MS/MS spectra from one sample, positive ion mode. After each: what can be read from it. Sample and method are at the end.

{"id": "F1", "pepmass": 322.1496, "precursor_charge": "1+", "peaks": [[86.0967,30,"C5H12N+"],[119.0339,23,"C4H7O4+"],[147.0647,23,"C6H11O4+"],[240.1229,34,"C12H18NO4+"],[258.1337,100,"C12H20NO5+"],[276.1436,51,"C12H22NO6+"],[281.0206,29],[286.1285,69,"C13H20NO6+"],[304.1389,69,"C13H22NO7+"],[322.1482,22,"C13H24NO8+ precursor"]]}
Assignment: Likely formula C13H23NO8 ([M+H]+, ion C13H24NO8+). Estimated probability 0.95. Observed at 37 s.

{"id": "F2", "pepmass": 254.1601, "precursor_charge": "1+", "peaks": [[57.0704,18,"C4H9+"],[87.0441,100,"C4H7O2+"],[97.0649,18,"C6H9O+"],[103.0388,18,"C4H7O3+"],[139.0502,59],[163.0968,32,"C7H15O4+"],[195.1134,39],[209.1016,42,"C8H17O6+"],[213.9229,20],[254.1609,31,"C10H24NO6+ precursor"]]}
Assignment: Likely formula C10H20O6 ([M+NH4]+, ion C10H24NO6+). Estimated probability 0.92. Observed at 38 s.

{"id": "F3", "pepmass": 224.1274, "precursor_charge": "1+", "peaks": [[58.0656,12,"C3H8N+"],[73.0287,40,"C3H5O2+"],[89.0598,18],[93.0699,15,"C7H9+"],[121.0649,12,"C8H9O+"],[155.9745,14],[165.0545,28,"C9H9O3+"],[178.0866,11,"C10H12NO2+"],[200.9724,10],[224.1281,100,"C12H18NO3+ precursor"]]}
Assignment: Composition C12H18NO3+; not identified further. Estimated probability 0.99. Observed at 38 s.

{"id": "F4", "pepmass": 318.1553, "precursor_charge": "1+", "peaks": [[85.0286,100,"C4H5O2+"],[86.0965,29],[97.0284,19,"C5H5O2+"],[121.0646,73,"C8H9O+"],[127.0388,31,"C6H7O3+"],[145.0498,42,"C6H9O4+"],[149.0593,11,"C9H9O2+"],[180.0868,27,"C6H14NO5+"],[201.1231,22],[259.1152,49]]}
Assignment: Composition C14H24NO7+; not identified further. Class: Organooxygen compounds. Estimated probability 1.00. Observed at 41 s.

{"id": "F5", "pepmass": 218.1393, "precursor_charge": "1+", "peaks": [[87.0441,29,"C4H7O2+"],[98.0967,9,"C6H12N+"],[104.0706,17,"C4H10NO2+"],[149.0122,7],[155.0704,13,"C8H11O3+"],[172.1332,100,"C9H18NO2+"],[173.0813,9,"C8H13O4+"],[173.1375,9],[194.9436,13],[218.1382,7,"C10H20NO4+ precursor"]]}
Assignment: Composition C10H20NO4+; not identified further. Class: Carboxylic acids and derivatives. Estimated probability 1.00. Observed at 51 s.

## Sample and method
Source: Homo sapiens
MS platform: Q Exactive
Extract: ethanol-water (9:1)
Method: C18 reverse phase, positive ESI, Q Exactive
Material: oral cavity swab
Time: day 14
Repository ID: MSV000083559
